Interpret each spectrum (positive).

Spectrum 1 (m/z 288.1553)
70.066 / 440 "C4H8N+"
73.029 / 288 "C3H5O2+"
85.029 / 162 "C4H5O2+"
97.029 / 233 "C5H5O2+"
126.056 / 387 "C6H8NO2+"
138.055 / 347 "C7H8NO2+"
156.066 / 1000 "C7H10NO3+"
187.109 / 199 "C8H15N2O3+"
192.085 / 300
209.093 / 172 "C10H13N2O3+ (C2H9NO2 lost)"
210.096 / 454
234.097 / 254
242.115 / 812 "C10H16N3O4+ (C2H6O lost)"
252.109 / 155
253.120 / 159 "C12H17N2O4+ (H2O + NH3 lost)"
256.129 / 169 "C11H18N3O4+ (CH4O lost)"
270.109 / 349
271.129 / 327 "C12H19N2O5+ (NH3 lost)"
Annotation: C12H22N3O5+; most likely C12H21N3O5 as [M+H]+. No structure assigned. RT = 3.3 min

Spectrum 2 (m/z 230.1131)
70.066 / 128 "C4H8N+"
86.061 / 135 "C4H8NO+"
86.097 / 76 "C5H12N+"
97.029 / 80 "C5H5O2+"
98.061 / 84 "C5H8NO+"
100.076 / 1000 "C5H10NO+"
108.045 / 295 "C6H6NO+"
114.092 / 87 "C6H12NO+"
124.040 / 257 "C6H6NO2+"
142.087 / 91 "C7H12NO2+ (C2H4N2O2 lost)"
143.091 / 107
164.071 / 93
184.110 / 601 "C8H14N3O2+ (CH2O2 lost)"
194.082 / 98
212.057 / 100
212.091 / 152
212.128 / 81
213.124 / 124
Annotation: Composition C9H16N3O4+; not identified further. RT = 3.3 min

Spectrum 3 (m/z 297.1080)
70.066 / 66 "C4H8N+"
84.045 / 55 "C4H6NO+"
84.082 / 45 "C5H10N+"
85.029 / 53 "C4H5O2+"
86.097 / 86 "C5H12N+"
97.029 / 71 "C5H5O2+"
136.076 / 782 "C8H10NO+"
137.046 / 44
152.057 / 98
153.042 / 49
153.061 / 63
180.102 / 71 "C10H14NO2+"
242.999 / 117
253.119 / 61 "C12H17N2O4+ (CO2 lost)"
279.098 / 121 "C13H15N2O5+ (H2O lost)"
279.135 / 67
280.119 / 54
297.109 / 1000 "C13H17N2O6+ (precursor)"
Annotation: Level 4: C13H17N2O6+. RT = 3.4 min

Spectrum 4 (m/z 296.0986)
70.066 / 93 "C4H8N+"
84.081 / 38
86.097 / 55
96.045 / 40 "C5H6NO+"
97.029 / 41 "C5H5O2+"
99.045 / 68 "C5H7O2+"
102.055 / 56 "C4H8NO2+"
117.055 / 159 "C5H9O3+"
136.040 / 93 "C7H6NO2+"
136.076 / 233 "C8H10NO+"
152.057 / 1000 "C5H6N5O+"
179.082 / 340 "C9H11N2O2+"
201.087 / 75 "C8H13N2O4+ (C3HN3O lost)"
207.077 / 44 "C10H11N2O3+ (CH3N3O2 lost)"
225.088 / 46 "C10H13N2O4+ (CHN3O lost)"
242.999 / 45
278.091 / 59
296.101 / 504 "C11H14N5O5+ (precursor)"
Annotation: C11H14N5O5+; most likely C11H13N5O5 as [M+H]+. No structure assigned. RT = 3.4 min

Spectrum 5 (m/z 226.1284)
84.045 / 239
85.029 / 611 "C4H5O2+"
91.040 / 82 "C3H7O3+"
97.029 / 1000 "C5H5O2+"
114.056 / 73
116.071 / 69
127.039 / 214 "C6H7O3+ (C2H13NO3 lost)"
130.050 / 700
142.051 / 73
145.050 / 427 "C6H9O4+ (C2H11NO2 lost)"
152.071 / 113
162.055 / 86
163.060 / 110 "C6H11O5+ (C2H9NO lost)"
180.066 / 413
180.092 / 78
208.061 / 118
208.097 / 105
209.129 / 81
Annotation: Composition C8H20NO6+; not identified further. RT = 3.4 min

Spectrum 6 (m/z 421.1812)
84.045 / 45 "C4H6NO+"
84.081 / 55 "C5H10N+"
126.055 / 91 "C6H8NO2+"
176.108 / 45 "C11H14NO+"
211.108 / 47 "C10H15N2O3+"
213.124 / 154 "C10H17N2O3+"
237.088 / 52
241.083 / 77 "C10H13N2O5+"
259.093 / 69 "C10H15N2O6+"
259.129 / 83 "C11H19N2O5+"
271.129 / 50
291.135 / 124 "C15H19N2O4+"
293.150 / 41 "C15H21N2O4+"
305.151 / 202 "C16H21N2O4+"
321.146 / 44 "C16H21N2O5+"
337.140 / 1000 "C16H21N2O6+ (CH8O4 lost)"
349.140 / 97 "C17H21N2O6+ (H8O4 lost)"
367.151 / 130 "C17H23N2O7+ (3 H2O lost)"
Annotation: C17H29N2O10+; most likely C17H28N2O10 as [M+H]+. No structure assigned. RT = 3.4 min

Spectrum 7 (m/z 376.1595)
72.045 / 59 "C3H6NO+"
73.029 / 59 "C3H5O2+"
84.045 / 61 "C4H6NO+"
97.029 / 217 "C5H5O2+"
113.035 / 58
130.050 / 625 "C5H8NO3+"
137.060 / 473 "C8H9O2+"
144.066 / 125 "C6H10NO3+"
180.066 / 162 "C9H10NO3+"
191.095 / 106 "C11H13NO2+•"
214.108 / 101 "C10H16NO4+"
226.073 / 517 "C10H12NO5+"
226.110 / 102
244.081 / 122
270.098 / 208 "C12H16NO6+"
322.130 / 88 "C16H20NO6+ (3 H2O lost)"
340.141 / 148 "C16H22NO7+ (2 H2O lost)"
358.151 / 1000 "C16H24NO8+ (H2O lost)"
Annotation: Composition C16H26NO9+; not identified further. RT = 3.4 min

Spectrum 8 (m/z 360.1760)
70.066 / 85 "C4H8N+"
72.082 / 84 "C4H10N+"
81.034 / 33
97.029 / 44 "C5H5O2+"
111.044 / 37
113.035 / 38
121.029 / 92 "C7H5O2+"
123.045 / 96 "C7H7O2+"
168.066 / 37
189.055 / 54 "C11H9O3+"
198.077 / 72 "C9H12NO4+"
253.071 / 186 "C12H13O6+"
325.142 / 47 "C15H21N2O6+ (H2O + NH3 lost)"
342.125 / 71
342.167 / 1000 "C15H24N3O6+ (H2O lost)"
343.112 / 32
343.167 / 50
360.173 / 214
Annotation: Ion C15H26N3O7+; neutral C15H25N3O7, RDBE 5; structure open. RT = 3.4 min

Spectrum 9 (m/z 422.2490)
81.034 / 121 "C5H5O+"
84.082 / 336 "C5H10N+"
111.045 / 86 "C6H7O2+"
126.056 / 98 "C6H8NO2+"
195.150 / 150 "C11H19N2O+"
225.123 / 130 "C11H17N2O3+"
241.155 / 862 "C12H21N2O3+"
243.171 / 137 "C12H23N2O3+"
260.197 / 87 "C12H26N3O3+"
290.136 / 292 "C11H20N3O6+"
292.139 / 79
306.154 / 146
338.142 / 597
338.208 / 1000
368.153 / 85
368.218 / 192
386.227 / 91
404.155 / 106
Annotation: C18H36N3O8+; most likely C18H35N3O8 as [M+H]+. No structure assigned. Likely class: Carboxylic acids and derivatives. RT = 3.4 min

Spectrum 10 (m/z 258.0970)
57.034 / 68 "C3H5O+"
73.029 / 211 "C3H5O2+"
108.045 / 254 "C6H6NO+"
126.055 / 1000 "C6H8NO2+"
Annotation: C11H16NO6+; most likely C11H15NO6 as [M+H]+. No structure assigned. RT = 3.5 min

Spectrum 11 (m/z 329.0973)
70.066 / 98 "C4H8N+"
72.082 / 82 "C4H10N+"
84.045 / 89 "C4H6NO+"
84.082 / 80 "C5H10N+"
97.029 / 91 "C5H5O2+"
126.056 / 82 "C6H8NO2+"
129.103 / 125 "C6H13N2O+"
130.050 / 195 "C5H8NO3+"
147.077 / 162 "C5H11N2O3+"
155.082 / 98 "C7H11N2O2+"
168.066 / 1000 "C8H10NO3+"
185.092 / 135 "C8H13N2O3+"
215.025 / 200
283.093 / 371 "C12H15N2O6+ (CH2O2 lost)"
283.129 / 111
311.126 / 171
312.147 / 85
329.097 / 416 "C13H17N2O8+ (precursor)"
Annotation: Formula C13H16N2O8 ([M+H]+), rings plus double bonds: 7. No structure assigned. RT = 3.5 min

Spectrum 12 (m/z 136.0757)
91.055 / 761 "C7H7+ (CH3NO lost)"
109.065 / 28
118.066 / 43 "C8H8N+ (H2O lost)"
119.050 / 586 "C8H7O+ (NH3 lost)"
136.076 / 1000 "C8H10NO+ (precursor)"
Annotation: Composition C8H10NO+; not identified further. Possibly formed in the source. RT = 3.5 min

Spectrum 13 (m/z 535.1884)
50.913 / 46
66.058 / 56
84.045 / 78 "C4H6NO+"
97.029 / 69 "C5H5O2+"
102.055 / 202 "C4H8NO2+"
130.050 / 378 "C5H8NO3+"
148.061 / 1000 "C5H10NO4+"
168.065 / 84
214.071 / 159 "C7H10N4O4+•"
241.082 / 153 "C10H13N2O5+"
242.066 / 57 "C10H12NO6+"
259.092 / 197
260.078 / 64 "C10H14NO7+"
277.104 / 413 "C10H17N2O7+"
291.038 / 65 "C11H7N4O6+"
354.126 / 62
411.160 / 61
499.202 / 81
Annotation: C20H31N4O13+; most likely C20H30N4O13 as [M+H]+. No structure assigned. Likely class: Carboxylic acids and derivatives. RT = 3.5 min.
Candidates for C20H30N4O13 [M+H]+, with the chance of each: NC(CCC(=O)NC(CCC(=O)NC(CCC(=O)NC(CCC(=O)O)C(=O)O)C(=O)O)C(=O)O)C(=O)O (in silico): 0.15; NC(CCC(=O)NC(CCC(=O)NC(CCC(=O)O)C(=O)NC(CCC(=O)O)C(=O)O)C(=O)O)C(=O)O: 0.14; NC(CCC(=O)NC(CCC(=O)O)C(=O)NC(CCC(=O)NC(CCC(=O)O)C(=O)O)C(=O)O)C(=O)O: 0.10; other: 0.61

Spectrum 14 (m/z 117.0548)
57.034 / 1000 "C3H5O+ (C2H4O2 lost)"
61.029 / 184 "C2H5O2+ (C3H4O lost)"
72.082 / 132
117.055 / 330 "C5H9O3+ (precursor)"
Annotation: Composition C5H9O3+; not identified further. RT = 3.5 min

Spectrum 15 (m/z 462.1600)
70.066 / 60 "C4H8N+"
73.030 / 66 "C3H5O2+"
84.082 / 60 "C5H10N+"
86.098 / 145 "C5H12N+"
104.108 / 495 "C5H14NO+"
132.103 / 65 "C6H14NO2+"
136.076 / 478 "C8H10NO+"
158.082 / 88 "C7H12NO3+"
165.055 / 734 "C9H9O3+"
182.082 / 1000 "C9H12NO3+"
183.087 / 53
220.265 / 54
258.111 / 271 "C12H18O6+•"
300.113 / 92
318.132 / 74
380.164 / 58
444.166 / 96
Annotation: Composition C19H28NO12+; not identified further. This ion alone may not settle the call. RT = 3.6 min

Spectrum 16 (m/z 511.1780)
110.072 / 1000 "C5H8N3+"
138.067 / 42 "C6H8N3O+"
156.077 / 66 "C6H10N3O2+"
249.099 / 30
253.093 / 101 "C9H17O8+"
267.109 / 35
271.105 / 372
332.135 / 34
350.147 / 232
360.129 / 35
378.142 / 292
396.153 / 52 "C16H22N5O7+"
493.172 / 59 "C20H25N6O9+ (H2O lost)"
511.174 / 451
Annotation: C20H27N6O10+; most likely C20H26N6O10 as [M+H]+. No structure assigned. Likely class: Polypeptides. RT = 3.6 min.
Candidates, with the chance of each: O=C(O)CCC(NC(=O)C1CCC(=O)N1)C(=O)NC(Cc1cnc[nH]1)C(=O)NC(CC(=O)O)C(=O)O as [M+H]+ (in silico): 0.08; NC(CCC(=O)O)C(=O)NC(CCC(=O)O)C(=O)NC(Cc1cnc[nH]1)C(=O)NC(CC(=O)O)C(=O)O as [M+H-H2O]+ (in silico): 0.04; other: 0.88

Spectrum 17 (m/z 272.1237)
70.066 / 527 "C4H8N+"
72.082 / 192 "C4H10N+"
81.034 / 32 "C5H5O+"
97.029 / 34 "C5H5O2+"
111.045 / 30 "C6H7O2+"
111.093 / 31 "C6H11N2+"
128.071 / 57 "C6H10NO2+"
140.071 / 88 "C7H10NO2+"
152.071 / 86 "C8H10NO2+"
157.061 / 37 "C6H9N2O3+"
182.095 / 38
183.113 / 99 "C9H15N2O2+ (C2H3NO3 lost)"
194.082 / 39 "C10H12NO3+ (CH6N2O2 lost)"
212.090 / 44
236.104 / 48 "C11H14N3O3+ (2 H2O lost)"
254.067 / 38
254.115 / 629 "C11H16N3O4+ (H2O lost)"
272.125 / 1000 "C11H18N3O5+ (precursor)"
Annotation: Composition C11H18N3O5+; not identified further. RT = 3.6 min

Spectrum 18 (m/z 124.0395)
78.034 / 7 "C5H4N+ (CH2O2 lost)"
80.050 / 16 "C5H6N+ (CO2 lost)"
94.029 / 9 "C5H4NO+ (CH2O lost)"
95.050 / 5
96.045 / 37 "C5H6NO+ (CO lost)"
96.053 / 34
97.029 / 7 "C5H5O2+ (HCN lost)"
112.040 / 106
122.024 / 34
124.040 / 1000 "C6H6NO2+ (precursor)"
Annotation: Composition C6H6NO2+; not identified further. RT = 3.7 min.
Candidates for C6H5NO2 [M+H]+, with the chance of each: 5-hydroxypyridine-2-carbaldehyde, O=Cc1ccc(O)cn1: 0.12; other: 0.88

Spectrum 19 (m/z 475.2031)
70.066 / 1000 "C4H8N+"
81.035 / 65 "C5H5O+"
120.066 / 86 "C4H10NO3+"
128.072 / 238 "C6H10NO2+"
148.062 / 123 "C5H10NO4+"
199.108 / 605 "C9H15N2O3+"
213.087 / 74 "C9H13N2O4+"
227.104 / 438 "C10H15N2O4+"
231.098 / 206 "C9H15N2O5+"
249.109 / 120 "C9H17N2O6+"
306.126 / 64
313.141 / 67 "C14H21N2O6+"
328.152 / 65 "C14H22N3O6+"
342.128 / 109
343.114 / 73 "C14H19N2O8+"
360.137 / 93
439.173 / 81
457.161 / 171
Annotation: C19H31N4O10+; most likely C19H30N4O10 as [M+H]+. No structure assigned. RT = 3.7 min

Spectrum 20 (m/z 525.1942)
84.045 / 93 "C4H6NO+"
97.029 / 76 "C5H5O2+"
102.055 / 136 "C4H8NO2+"
110.072 / 484 "C5H8N3+"
130.051 / 52 "C5H8NO3+"
156.077 / 1000 "C6H10N3O2+"
200.796 / 48
221.104 / 83 "C10H13N4O2+"
226.071 / 58
241.082 / 93
249.098 / 117
267.109 / 163 "C10H19O8+"
285.118 / 79
375.146 / 114
419.116 / 150
479.188 / 59
507.184 / 131 "C21H27N6O9+ (H2O lost)"
525.200 / 316 "C21H29N6O10+ (precursor)"
Annotation: Composition C21H29N6O10+; not identified further. Likely class: Polypeptides. RT = 3.8 min

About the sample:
Source given for the study: cereal vinegar sediment (food)
Instrument: Q Exactive HF-X
Material: cereal vinegar sediment
Method: positive mode, HSS T3, Q Exactive HF-X
Extract: 80% methanol
Data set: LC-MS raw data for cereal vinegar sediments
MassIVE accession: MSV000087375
